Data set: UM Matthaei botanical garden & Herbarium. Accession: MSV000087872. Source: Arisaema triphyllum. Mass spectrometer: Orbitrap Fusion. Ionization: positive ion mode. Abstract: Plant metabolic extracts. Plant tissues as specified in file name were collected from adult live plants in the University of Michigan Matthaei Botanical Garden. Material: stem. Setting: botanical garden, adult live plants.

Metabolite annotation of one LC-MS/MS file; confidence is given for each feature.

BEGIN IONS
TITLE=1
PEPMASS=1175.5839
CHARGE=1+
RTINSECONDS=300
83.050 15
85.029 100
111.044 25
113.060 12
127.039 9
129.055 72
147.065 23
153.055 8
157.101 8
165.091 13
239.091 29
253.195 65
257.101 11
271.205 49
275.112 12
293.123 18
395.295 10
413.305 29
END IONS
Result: The ion is C57H91O25+. Estimated probability 0.99.
Fragment ions: m/z 83.050 C5H7O+; m/z 85.029 C4H5O2+; m/z 111.044 C6H7O2+; m/z 113.060 C6H9O2+; m/z 127.039 C6H7O3+; m/z 129.055 C6H9O3+; m/z 147.065 C6H11O4+; m/z 153.055 C8H9O3+; m/z 157.101 C12H13+; m/z 165.091 C10H13O2+; m/z 239.091 C12H15O5+; m/z 253.195 C19H25+; m/z 257.101 C12H17O6+; m/z 271.205 C19H27O+; m/z 275.112 C12H19O7+; m/z 293.123 C12H21O8+; m/z 395.295 C27H39O2+; m/z 413.305 C27H41O3+

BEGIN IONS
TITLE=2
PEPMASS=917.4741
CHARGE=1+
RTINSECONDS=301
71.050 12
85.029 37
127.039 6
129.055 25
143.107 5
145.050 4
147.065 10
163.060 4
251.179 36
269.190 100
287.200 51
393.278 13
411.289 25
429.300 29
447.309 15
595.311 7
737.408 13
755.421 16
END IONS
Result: C45H73O19+; most likely C45H72O19 as [M+H]+. No structure assigned. Likely class: Steroids and steroid derivatives. Estimated probability 0.92.
Fragment ions: m/z 71.050 C4H7O+; m/z 85.029 C4H5O2+; m/z 127.039 C6H7O3+; m/z 129.055 C6H9O3+; m/z 143.107 C8H15O2+; m/z 145.050 C6H9O4+; m/z 147.065 C6H11O4+; m/z 251.179 C19H23+; m/z 269.190 C19H25O+; m/z 287.200 C19H27O2+; m/z 393.278 C27H37O2+; m/z 411.289 C27H39O3+; m/z 429.300 C27H41O4+; m/z 447.309 C27H43O5+; m/z 595.311 C31H47O11+; m/z 737.408 C39H61O13+; m/z 755.421 C39H63O14+

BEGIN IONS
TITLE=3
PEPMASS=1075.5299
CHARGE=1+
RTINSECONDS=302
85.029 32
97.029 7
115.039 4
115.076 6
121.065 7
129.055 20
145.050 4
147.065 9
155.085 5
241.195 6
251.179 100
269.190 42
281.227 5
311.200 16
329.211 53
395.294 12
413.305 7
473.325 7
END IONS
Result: The ion is C52H83O23+. Likely class: Steroids and steroid derivatives. Estimated probability 0.98.
Fragment ions: m/z 85.029 C4H5O2+; m/z 97.029 C5H5O2+; m/z 115.039 C5H7O3+; m/z 115.076 C6H11O2+; m/z 121.065 C8H9O+; m/z 129.055 C6H9O3+; m/z 145.050 C6H9O4+; m/z 147.065 C6H11O4+; m/z 155.085 C12H11+; m/z 241.195 C18H25+; m/z 251.179 C19H23+; m/z 269.190 C19H25O+; m/z 281.227 C21H29+; m/z 311.200 C21H27O2+; m/z 329.211 C21H29O3+; m/z 395.294 C27H39O2+; m/z 413.305 C27H41O3+; m/z 473.325 C29H45O5+

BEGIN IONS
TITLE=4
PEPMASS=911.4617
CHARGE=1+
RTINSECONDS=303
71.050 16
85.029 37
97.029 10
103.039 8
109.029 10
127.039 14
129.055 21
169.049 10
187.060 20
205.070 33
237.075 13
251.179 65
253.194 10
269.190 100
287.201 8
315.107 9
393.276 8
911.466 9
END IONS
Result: The ion is C46H71O18+. Estimated probability 0.94.
Fragment ions: m/z 71.050 C4H7O+; m/z 85.029 C4H5O2+; m/z 97.029 C5H5O2+; m/z 103.039 C4H7O3+; m/z 109.029 C6H5O2+; m/z 127.039 C6H7O3+; m/z 129.055 C6H9O3+; m/z 169.049 C8H9O4+; m/z 187.060 C8H11O5+; m/z 205.070 C8H13O6+; m/z 237.075 C12H13O5+; m/z 251.179 C19H23+; m/z 269.190 C19H25O+; m/z 287.201 C19H27O2+; m/z 315.107 C14H19O8+; m/z 911.466 precursor

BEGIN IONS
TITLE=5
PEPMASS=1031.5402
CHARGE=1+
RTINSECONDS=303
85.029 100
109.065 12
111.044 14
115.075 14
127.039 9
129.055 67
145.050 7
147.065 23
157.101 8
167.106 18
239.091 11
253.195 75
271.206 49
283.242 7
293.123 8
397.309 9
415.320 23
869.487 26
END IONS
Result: The ion is C51H83O21+. Likely class: Steroids and steroid derivatives. Estimated probability 1.00.
Candidates, with the chance of each: Protodioscin, CC(CCC1(O)OC2CC3C4CC=C5CC(OC6OC(CO)C(OC7OC(C)C(O)C(O)C7O)C(O)C6OC6OC(C)C(O)C(O)C6O)CCC5(C)C4CCC3(C)C2C1C)COC1OC(CO)C(O)C(O)C1O as [M+H-H2O]+ 29%; Pseudoprotodioscin, CC1=C(CCC(C)COC2OC(CO)C(O)C(O)C2O)OC2CC3C4CC=C5CC(OC6OC(CO)C(OC7OC(C)C(O)C(O)C7O)C(O)C6OC6OC(C)C(O)C(O)C6O)CCC5(C)C4CCC3(C)C12 as [M+H]+ 6%; CC(CCC1(O)OC2CC3C4CC=C5CC(OC6OC(CO)C(O)C(OC7OC(C)C(O)C(O)C7O)C6OC6OC(C)C(O)C(O)C6O)CCC5(C)C4CCC3(C)C2C1C)COC1OC(CO)C(O)C(O)C1O as [M+H-H2O]+ 4%; none of these 61%
Fragment ions: m/z 85.029 C4H5O2+; m/z 109.065 C7H9O+; m/z 111.044 C6H7O2+; m/z 115.075 C6H11O2+; m/z 127.039 C6H7O3+; m/z 129.055 C6H9O3+; m/z 145.050 C6H9O4+; m/z 147.065 C6H11O4+; m/z 157.101 C12H13+; m/z 167.106 C10H15O2+; m/z 239.091 C12H15O5+; m/z 253.195 C19H25+; m/z 271.206 C19H27O+; m/z 283.242 C21H31+; m/z 293.123 C12H21O8+; m/z 397.309 C27H41O2+; m/z 415.320 C27H43O3+; m/z 869.487 C45H73O16+

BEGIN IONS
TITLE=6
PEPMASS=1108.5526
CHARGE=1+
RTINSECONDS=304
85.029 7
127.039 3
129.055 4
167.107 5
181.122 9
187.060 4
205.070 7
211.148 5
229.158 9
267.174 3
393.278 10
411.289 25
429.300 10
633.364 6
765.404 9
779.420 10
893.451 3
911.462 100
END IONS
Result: C52H86NO24+; most likely C52H82O24 as [M+NH4]+. No structure assigned. Likely class: Steroids and steroid derivatives. Estimated probability 0.98.
Fragment ions: m/z 85.029 C4H5O2+; m/z 129.055 C6H9O3+; m/z 167.107 C10H15O2+; m/z 181.122 C11H17O2+; m/z 187.060 C8H11O5+; m/z 205.070 C8H13O6+; m/z 211.148 C16H19+; m/z 229.158 C16H21O+; m/z 393.278 C27H37O2+; m/z 411.289 C27H39O3+; m/z 429.300 C27H41O4+; m/z 633.364 C35H53O10+; m/z 765.404 C40H61O14+; m/z 779.420 C41H63O14+; m/z 911.462 C46H71O18+

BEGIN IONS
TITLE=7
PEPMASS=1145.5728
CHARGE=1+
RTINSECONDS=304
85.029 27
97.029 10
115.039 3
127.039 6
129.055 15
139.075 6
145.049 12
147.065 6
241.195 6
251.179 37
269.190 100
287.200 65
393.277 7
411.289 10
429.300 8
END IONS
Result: The ion is C56H89O24+. Estimated probability 0.97.
Fragment ions: m/z 85.029 C4H5O2+; m/z 97.029 C5H5O2+; m/z 127.039 C6H7O3+; m/z 129.055 C6H9O3+; m/z 139.075 C8H11O2+; m/z 145.049 C6H9O4+; m/z 147.065 C6H11O4+; m/z 241.195 C18H25+; m/z 251.179 C19H23+; m/z 269.190 C19H25O+; m/z 287.200 C19H27O2+; m/z 411.289 C27H39O3+; m/z 429.300 C27H41O4+

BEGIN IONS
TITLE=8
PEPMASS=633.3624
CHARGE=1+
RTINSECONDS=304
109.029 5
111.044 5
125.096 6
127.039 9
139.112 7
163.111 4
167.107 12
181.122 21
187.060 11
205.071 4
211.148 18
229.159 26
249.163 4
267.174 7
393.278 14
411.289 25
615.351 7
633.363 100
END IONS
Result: The ion is C35H53O10+. Likely class: Steroids and steroid derivatives. Estimated probability 0.99.
Fragment ions: m/z 109.029 C6H5O2+; m/z 111.044 C6H7O2+; m/z 125.096 C8H13O+; m/z 127.039 C6H7O3+; m/z 139.112 C9H15O+; m/z 163.111 C11H15O+; m/z 167.107 C10H15O2+; m/z 181.122 C11H17O2+; m/z 187.060 C8H11O5+; m/z 205.071 C8H13O6+; m/z 211.148 C16H19+; m/z 229.159 C16H21O+; m/z 249.163 C19H21+; m/z 267.174 C19H23O+; m/z 393.278 C27H37O2+; m/z 411.289 C27H39O3+; m/z 615.351 C35H51O9+ loss of H2O; m/z 633.363 precursor

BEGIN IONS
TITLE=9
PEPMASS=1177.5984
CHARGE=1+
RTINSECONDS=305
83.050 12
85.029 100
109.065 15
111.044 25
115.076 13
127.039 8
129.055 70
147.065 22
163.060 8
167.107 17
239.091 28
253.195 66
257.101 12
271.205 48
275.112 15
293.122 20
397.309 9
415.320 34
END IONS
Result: The ion is C57H93O25+. Likely class: Steroids and steroid derivatives. Estimated probability 1.00.
Fragment ions: m/z 83.050 C5H7O+; m/z 85.029 C4H5O2+; m/z 109.065 C7H9O+; m/z 111.044 C6H7O2+; m/z 115.076 C6H11O2+; m/z 127.039 C6H7O3+; m/z 129.055 C6H9O3+; m/z 147.065 C6H11O4+; m/z 163.060 C6H11O5+; m/z 167.107 C10H15O2+; m/z 239.091 C12H15O5+; m/z 253.195 C19H25+; m/z 257.101 C12H17O6+; m/z 271.205 C19H27O+; m/z 275.112 C12H19O7+; m/z 293.122 C12H21O8+; m/z 397.309 C27H41O2+; m/z 415.320 C27H43O3+

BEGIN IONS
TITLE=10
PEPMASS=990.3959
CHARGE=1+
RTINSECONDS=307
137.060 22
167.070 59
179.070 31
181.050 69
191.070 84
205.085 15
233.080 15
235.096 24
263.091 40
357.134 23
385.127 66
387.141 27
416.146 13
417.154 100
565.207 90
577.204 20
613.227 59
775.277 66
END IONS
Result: C48H64NO21+; most likely C48H60O21 as [M+NH4]+. No structure assigned. Estimated probability 0.95.
Fragment ions: m/z 137.060 C8H9O2+; m/z 167.070 C9H11O3+; m/z 179.070 C10H11O3+; m/z 181.050 C9H9O4+; m/z 191.070 C11H11O3+; m/z 205.085 C12H13O3+; m/z 233.080 C13H13O4+; m/z 235.096 C13H15O4+; m/z 263.091 C14H15O5+; m/z 357.134 C20H21O6+; m/z 385.127 C21H21O7+; m/z 416.146 C22H24O8+•; m/z 417.154 C22H25O8+; m/z 565.207 C31H33O10+; m/z 613.227 C32H37O12+

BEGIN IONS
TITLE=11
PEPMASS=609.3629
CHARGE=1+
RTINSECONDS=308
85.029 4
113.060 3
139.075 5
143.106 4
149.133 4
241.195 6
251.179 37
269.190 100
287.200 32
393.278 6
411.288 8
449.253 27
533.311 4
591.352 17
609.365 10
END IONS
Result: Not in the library, but it fragments like (1beta,3beta,9xi,11alpha,14xi)-1,3,11-Trihydroxyfurosta-5,20(22),25-trien-27-yl beta-D-glucopyranoside (C=C(CCC1=C(C)C2C(CC3C4CC=C5CC(O)CC(O)C5(C)C4C(O)CC32C)O1)COC1OC(CO)C(O)C(O)C1O) offset by +2.0157 = +H2. 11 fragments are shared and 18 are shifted. So [M+H]+ of C33H52O10. The formula is firmer than the structure.
Fragment ions: m/z 85.029 C4H5O2+; m/z 113.060 C6H9O2+; m/z 139.075 C8H11O2+; m/z 149.133 C11H17+; m/z 241.195 C18H25+; m/z 251.179 C19H23+; m/z 269.190 C19H25O+; m/z 287.200 C19H27O2+; m/z 411.288 C27H39O3+; m/z 609.365 precursor

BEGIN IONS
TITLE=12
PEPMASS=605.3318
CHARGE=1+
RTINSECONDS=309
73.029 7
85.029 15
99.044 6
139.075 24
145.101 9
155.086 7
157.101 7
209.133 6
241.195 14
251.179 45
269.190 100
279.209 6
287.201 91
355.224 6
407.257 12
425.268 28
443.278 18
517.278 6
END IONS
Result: The ion is C33H49O10+. Likely class: Steroids and steroid derivatives. Estimated probability 0.98.
Fragment ions: m/z 73.029 C3H5O2+; m/z 85.029 C4H5O2+; m/z 99.044 C5H7O2+; m/z 139.075 C8H11O2+; m/z 145.101 C11H13+; m/z 155.086 C12H11+; m/z 157.101 C12H13+; m/z 209.133 C16H17+; m/z 241.195 C18H25+; m/z 251.179 C19H23+; m/z 269.190 C19H25O+; m/z 287.201 C19H27O2+; m/z 407.257 C27H35O3+; m/z 425.268 C27H37O4+; m/z 443.278 C27H39O5+; m/z 517.278 C29H41O8+ loss of C4H8O2

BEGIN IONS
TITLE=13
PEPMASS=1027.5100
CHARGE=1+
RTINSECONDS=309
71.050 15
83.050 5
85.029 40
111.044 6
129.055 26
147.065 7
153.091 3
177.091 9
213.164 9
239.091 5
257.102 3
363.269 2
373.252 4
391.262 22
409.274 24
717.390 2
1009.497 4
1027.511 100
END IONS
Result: C51H79O21+; most likely C51H78O21 as [M+H]+. No structure assigned. Likely class: Steroids and steroid derivatives. Estimated probability 0.72.
Fragment ions: m/z 71.050 C4H7O+; m/z 83.050 C5H7O+; m/z 85.029 C4H5O2+; m/z 111.044 C6H7O2+; m/z 129.055 C6H9O3+; m/z 147.065 C6H11O4+; m/z 153.091 C9H13O2+; m/z 177.091 C11H13O2+; m/z 213.164 C16H21+; m/z 239.091 C12H15O5+; m/z 257.102 C12H17O6+; m/z 363.269 C26H35O+; m/z 373.252 C27H33O+; m/z 391.262 C27H35O2+; m/z 409.274 C27H37O3+; m/z 717.390 C32H61O17+; m/z 1009.497 C51H77O20+ loss of H2O; m/z 1027.511 precursor

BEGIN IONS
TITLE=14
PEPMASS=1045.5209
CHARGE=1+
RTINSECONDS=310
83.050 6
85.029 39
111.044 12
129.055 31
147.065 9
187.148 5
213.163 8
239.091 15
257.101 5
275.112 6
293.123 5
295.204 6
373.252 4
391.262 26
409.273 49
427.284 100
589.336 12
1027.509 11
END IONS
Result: Level 3: related to the [M+H-H2O]+ ion of a known compound, COC1(CCC(C)COC2OC(CO)C(O)C(O)C2O)OC2CC3C4CC=C5CC(OC6OC(CO)C(OC7OC(CO)C(O)C7O)C(OC7OC(C)C(O)C(O)C7O)C6O)CCC5(C)C4CCC3(C)C2C1C, with +O -H2 (+13.9793 Da). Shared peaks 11, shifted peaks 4. That gives C51H81O22+. Treat the relationship as a lead only.
Fragment ions: m/z 83.050 C5H7O+; m/z 85.029 C4H5O2+; m/z 111.044 C6H7O2+; m/z 129.055 C6H9O3+; m/z 147.065 C6H11O4+; m/z 239.091 C12H15O5+; m/z 257.101 C12H17O6+; m/z 275.112 C12H19O7+; m/z 293.123 C12H21O8+; m/z 409.273 C27H37O3+; m/z 427.284 C27H39O4+; m/z 589.336 C33H49O9+

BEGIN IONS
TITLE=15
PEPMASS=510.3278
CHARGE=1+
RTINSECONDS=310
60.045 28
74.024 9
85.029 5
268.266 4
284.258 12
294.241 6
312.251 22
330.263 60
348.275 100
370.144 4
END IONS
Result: C24H48NO10+; most likely C24H47NO10 as [M+H]+. No structure assigned. Likely class: Fatty Acyls. Estimated probability 0.96.
Fragment ions: m/z 60.045 C2H6NO+; m/z 74.024 C2H4NO2+; m/z 85.029 C4H5O2+; m/z 284.258 C17H34NO2+; m/z 330.263 C18H36NO4+; m/z 348.275 C18H38NO5+

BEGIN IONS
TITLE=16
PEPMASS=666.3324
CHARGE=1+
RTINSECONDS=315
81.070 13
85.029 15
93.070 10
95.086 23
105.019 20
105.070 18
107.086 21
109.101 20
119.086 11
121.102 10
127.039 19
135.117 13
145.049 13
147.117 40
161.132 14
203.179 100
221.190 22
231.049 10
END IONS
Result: C30H52NO15+; most likely C30H48O15 as [M+NH4]+. No structure assigned. Estimated probability 0.98.
Fragment ions: m/z 81.070 C6H9+; m/z 85.029 C4H5O2+; m/z 93.070 C7H9+; m/z 95.086 C7H11+; m/z 105.019 C3H5O4+; m/z 105.070 C8H9+; m/z 107.086 C8H11+; m/z 109.101 C8H13+; m/z 119.086 C9H11+; m/z 121.102 C9H13+; m/z 127.039 C6H7O3+; m/z 135.117 C10H15+; m/z 145.049 C6H9O4+; m/z 147.117 C11H15+; m/z 161.132 C12H17+; m/z 203.179 C15H23+; m/z 221.190 C15H25O+; m/z 231.049 C9H11O7+

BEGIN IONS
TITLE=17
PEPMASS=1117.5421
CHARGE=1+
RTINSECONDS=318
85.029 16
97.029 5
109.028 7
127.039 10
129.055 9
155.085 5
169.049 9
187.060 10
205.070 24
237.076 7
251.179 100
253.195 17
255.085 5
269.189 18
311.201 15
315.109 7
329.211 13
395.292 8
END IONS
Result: The ion is C54H85O24+. Likely class: Steroids and steroid derivatives. Estimated probability 0.98.
Fragment ions: m/z 85.029 C4H5O2+; m/z 97.029 C5H5O2+; m/z 109.028 C6H5O2+; m/z 127.039 C6H7O3+; m/z 129.055 C6H9O3+; m/z 155.085 C12H11+; m/z 169.049 C8H9O4+; m/z 187.060 C8H11O5+; m/z 205.070 C8H13O6+; m/z 237.076 C12H13O5+; m/z 251.179 C19H23+; m/z 253.195 C19H25+; m/z 255.085 C12H15O6+; m/z 269.189 C19H25O+; m/z 311.201 C21H27O2+; m/z 329.211 C21H29O3+

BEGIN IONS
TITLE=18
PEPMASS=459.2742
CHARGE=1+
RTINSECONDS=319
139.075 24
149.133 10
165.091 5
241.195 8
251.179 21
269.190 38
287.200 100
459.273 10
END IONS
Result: The ion is C27H39O6+. Likely class: Steroids and steroid derivatives. Estimated probability 1.00.
Fragment ions: m/z 139.075 C8H11O2+; m/z 149.133 C11H17+; m/z 165.091 C10H13O2+; m/z 241.195 C18H25+; m/z 251.179 C19H23+; m/z 269.190 C19H25O+; m/z 287.200 C19H27O2+; m/z 459.273 precursor

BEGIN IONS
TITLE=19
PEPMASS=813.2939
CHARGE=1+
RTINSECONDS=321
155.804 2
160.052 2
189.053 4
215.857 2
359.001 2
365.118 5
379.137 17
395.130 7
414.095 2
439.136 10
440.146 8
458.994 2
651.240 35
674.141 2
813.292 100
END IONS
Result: C39H50NaO17+; most likely C39H50O17 as [M+Na]+. No structure assigned. Likely class: Lignan glycosides. Estimated probability 0.97.
Candidates for C39H50O17 [M+Na]+, with the chance of each: COc1cc(C2OCC3C(c4cc(OC)c(OC(CO)Cc5cc(OC)c(OC6OC(CO)C(O)C(O)C6O)c(OC)c5)c(OC)c4)OCC23)cc(OC)c1O (in silico) 9%; COc1cc(C2OCC3C(c4cc(OC)c(OC(CO)Cc5ccc(OC)c(OC6OC(CO)C(O)C(O)C6O)c5OC)c(OC)c4)OCC23)cc(OC)c1O (in silico) 6%; COc1cc(C2OCC3C(c4cc(OC)c(OC(C)C(O)c5cc(OC)c(OC6OC(CO)C(O)C(O)C6O)c(OC)c5)c(OC)c4)OCC23)cc(OC)c1O (in silico) 4%; none of these 81%
Fragment ions: m/z 189.053 C9H10NaO3+; m/z 359.001 C14H8NaO10+; m/z 365.118 C25H17O3+; m/z 395.130 C17H24NaO9+; m/z 439.136 C22H24NaO8+; m/z 440.146 C24H24O8+•; m/z 651.240 C33H40NaO12+; m/z 813.292 precursor

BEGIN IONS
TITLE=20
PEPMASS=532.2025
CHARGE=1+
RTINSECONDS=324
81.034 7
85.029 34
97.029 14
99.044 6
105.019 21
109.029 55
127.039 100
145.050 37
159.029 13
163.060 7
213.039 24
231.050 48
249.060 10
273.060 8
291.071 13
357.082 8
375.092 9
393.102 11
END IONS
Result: C23H34NO13+; most likely C23H30O13 as [M+NH4]+. No structure assigned. Estimated probability 0.99.
Fragment ions: m/z 81.034 C5H5O+; m/z 85.029 C4H5O2+; m/z 97.029 C5H5O2+; m/z 99.044 C5H7O2+; m/z 105.019 C3H5O4+; m/z 109.029 C6H5O2+; m/z 127.039 C6H7O3+; m/z 145.050 C6H9O4+; m/z 159.029 C6H7O5+; m/z 163.060 C6H11O5+; m/z 213.039 C9H9O6+; m/z 231.050 C9H11O7+; m/z 249.060 C9H13O8+; m/z 273.060 C11H13O8+; m/z 291.071 C11H15O9+; m/z 357.082 C15H17O10+; m/z 375.092 C15H19O11+; m/z 393.102 C15H21O12+

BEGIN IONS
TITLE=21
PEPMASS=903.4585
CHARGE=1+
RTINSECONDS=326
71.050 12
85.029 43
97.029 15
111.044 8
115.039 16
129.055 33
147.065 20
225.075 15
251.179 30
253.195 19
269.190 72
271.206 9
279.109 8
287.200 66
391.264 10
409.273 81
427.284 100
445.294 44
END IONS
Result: C44H71O19+; most likely C44H70O19 as [M+H]+. No structure assigned. Estimated probability 0.92.
Fragment ions: m/z 71.050 C4H7O+; m/z 85.029 C4H5O2+; m/z 97.029 C5H5O2+; m/z 111.044 C6H7O2+; m/z 115.039 C5H7O3+; m/z 129.055 C6H9O3+; m/z 147.065 C6H11O4+; m/z 225.075 C11H13O5+; m/z 251.179 C19H23+; m/z 253.195 C19H25+; m/z 269.190 C19H25O+; m/z 271.206 C19H27O+; m/z 287.200 C19H27O2+; m/z 391.264 C27H35O2+; m/z 409.273 C27H37O3+; m/z 427.284 C27H39O4+; m/z 445.294 C27H41O5+

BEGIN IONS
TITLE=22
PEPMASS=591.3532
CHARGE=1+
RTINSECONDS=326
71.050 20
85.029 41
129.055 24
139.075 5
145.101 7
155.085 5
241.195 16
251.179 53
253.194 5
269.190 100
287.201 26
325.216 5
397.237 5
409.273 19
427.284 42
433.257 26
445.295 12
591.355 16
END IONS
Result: C33H51O9+; most likely C33H50O9 as [M+H]+. No structure assigned. Likely class: Steroids and steroid derivatives. Estimated probability 0.96.
Fragment ions: m/z 71.050 C4H7O+; m/z 85.029 C4H5O2+; m/z 129.055 C6H9O3+; m/z 139.075 C8H11O2+; m/z 145.101 C11H13+; m/z 155.085 C12H11+; m/z 241.195 C18H25+; m/z 251.179 C19H23+; m/z 269.190 C19H25O+; m/z 287.201 C19H27O2+; m/z 325.216 C22H29O2+; m/z 397.237 C25H33O4+; m/z 409.273 C27H37O3+; m/z 427.284 C27H39O4+; m/z 433.257 C25H37O6+; m/z 445.295 C27H41O5+; m/z 591.355 precursor

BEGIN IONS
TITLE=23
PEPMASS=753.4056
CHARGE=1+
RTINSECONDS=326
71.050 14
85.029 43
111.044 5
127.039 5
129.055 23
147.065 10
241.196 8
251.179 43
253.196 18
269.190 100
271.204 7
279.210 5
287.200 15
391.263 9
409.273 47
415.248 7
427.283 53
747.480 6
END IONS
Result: The ion is C39H61O14+. Likely class: Steroids and steroid derivatives. Estimated probability 1.00.
Fragment ions: m/z 71.050 C4H7O+; m/z 85.029 C4H5O2+; m/z 111.044 C6H7O2+; m/z 127.039 C6H7O3+; m/z 129.055 C6H9O3+; m/z 147.065 C6H11O4+; m/z 241.196 C18H25+; m/z 251.179 C19H23+; m/z 253.196 C19H25+; m/z 269.190 C19H25O+; m/z 279.210 C21H27+; m/z 287.200 C19H27O2+; m/z 391.263 C27H35O2+; m/z 409.273 C27H37O3+; m/z 415.248 C25H35O5+; m/z 427.283 C27H39O4+

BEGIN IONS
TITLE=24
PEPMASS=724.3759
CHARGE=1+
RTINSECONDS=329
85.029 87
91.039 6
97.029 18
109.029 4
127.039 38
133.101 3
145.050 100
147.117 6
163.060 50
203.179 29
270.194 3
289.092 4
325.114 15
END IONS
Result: C33H58NO16+; most likely C33H54O16 as [M+NH4]+. No structure assigned. Estimated probability 0.94.
Fragment ions: m/z 85.029 C4H5O2+; m/z 91.039 C3H7O3+; m/z 97.029 C5H5O2+; m/z 109.029 C6H5O2+; m/z 127.039 C6H7O3+; m/z 145.050 C6H9O4+; m/z 147.117 C11H15+; m/z 163.060 C6H11O5+; m/z 203.179 C15H23+; m/z 325.114 C12H21O10+

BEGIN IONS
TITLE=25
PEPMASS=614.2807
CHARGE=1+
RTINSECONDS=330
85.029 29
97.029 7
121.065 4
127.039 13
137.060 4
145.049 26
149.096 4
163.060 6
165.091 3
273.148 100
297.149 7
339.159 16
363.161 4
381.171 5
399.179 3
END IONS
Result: C29H44NO13+; most likely C29H40O13 as [M+NH4]+. No structure assigned. Estimated probability 0.99.
Fragment ions: m/z 85.029 C4H5O2+; m/z 97.029 C5H5O2+; m/z 127.039 C6H7O3+; m/z 145.049 C6H9O4+; m/z 163.060 C6H11O5+; m/z 273.148 C17H21O3+; m/z 297.149 C19H21O3+

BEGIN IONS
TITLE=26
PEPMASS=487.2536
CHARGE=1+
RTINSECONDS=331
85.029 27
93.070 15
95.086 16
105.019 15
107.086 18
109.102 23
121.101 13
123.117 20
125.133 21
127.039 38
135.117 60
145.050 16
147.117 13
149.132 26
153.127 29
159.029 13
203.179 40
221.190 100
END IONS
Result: The ion is C24H39O10+. Estimated probability 0.94.
Fragment ions: m/z 85.029 C4H5O2+; m/z 93.070 C7H9+; m/z 95.086 C7H11+; m/z 105.019 C3H5O4+; m/z 107.086 C8H11+; m/z 109.102 C8H13+; m/z 121.101 C9H13+; m/z 123.117 C9H15+; m/z 125.133 C9H17+; m/z 127.039 C6H7O3+; m/z 135.117 C10H15+; m/z 145.050 C6H9O4+; m/z 147.117 C11H15+; m/z 149.132 C11H17+; m/z 153.127 C10H17O+; m/z 159.029 C6H7O5+; m/z 203.179 C15H23+; m/z 221.190 C15H25O+

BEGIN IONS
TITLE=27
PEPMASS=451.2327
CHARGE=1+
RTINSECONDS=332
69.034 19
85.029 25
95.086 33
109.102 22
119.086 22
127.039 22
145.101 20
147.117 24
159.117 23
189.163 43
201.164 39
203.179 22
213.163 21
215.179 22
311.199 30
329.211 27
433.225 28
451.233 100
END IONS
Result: Ion formula probably C24H35O8+. Estimated probability 0.82.
Fragment ions: m/z 69.034 C4H5O+; m/z 85.029 C4H5O2+; m/z 95.086 C7H11+; m/z 109.102 C8H13+; m/z 119.086 C9H11+; m/z 127.039 C6H7O3+; m/z 145.101 C11H13+; m/z 147.117 C11H15+; m/z 159.117 C12H15+; m/z 189.163 C14H21+; m/z 201.164 C15H21+; m/z 203.179 C15H23+; m/z 213.163 C16H21+; m/z 215.179 C16H23+; m/z 311.199 C21H27O2+; m/z 329.211 C21H29O3+; m/z 451.233 precursor

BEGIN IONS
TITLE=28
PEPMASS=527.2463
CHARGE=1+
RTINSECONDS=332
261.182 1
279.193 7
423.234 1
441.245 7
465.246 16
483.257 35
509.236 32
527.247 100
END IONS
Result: C24H40NaO11+; most likely C24H40O11 as [M+Na]+. No structure assigned. Estimated probability 0.74.
Fragment ions: m/z 279.193 C15H28NaO3+; m/z 441.245 C21H38NaO8+ loss of C3H2O3; m/z 465.246 C23H38NaO8+ loss of CH2O3; m/z 483.257 C23H40NaO9+ loss of CO2; m/z 509.236 C24H38NaO10+ loss of H2O; m/z 527.247 precursor

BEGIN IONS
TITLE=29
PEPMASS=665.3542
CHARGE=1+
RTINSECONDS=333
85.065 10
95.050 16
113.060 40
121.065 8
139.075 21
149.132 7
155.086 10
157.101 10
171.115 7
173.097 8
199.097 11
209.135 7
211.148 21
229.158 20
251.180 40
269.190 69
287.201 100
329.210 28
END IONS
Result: The ion is C35H53O12+. Estimated probability 0.96.
Fragment ions: m/z 85.065 C5H9O+; m/z 95.050 C6H7O+; m/z 113.060 C6H9O2+; m/z 121.065 C8H9O+; m/z 139.075 C8H11O2+; m/z 149.132 C11H17+; m/z 155.086 C12H11+; m/z 157.101 C12H13+; m/z 199.097 C10H15O4+; m/z 211.148 C16H19+; m/z 229.158 C16H21O+; m/z 251.180 C19H23+; m/z 269.190 C19H25O+; m/z 287.201 C19H27O2+; m/z 329.210 C21H29O3+
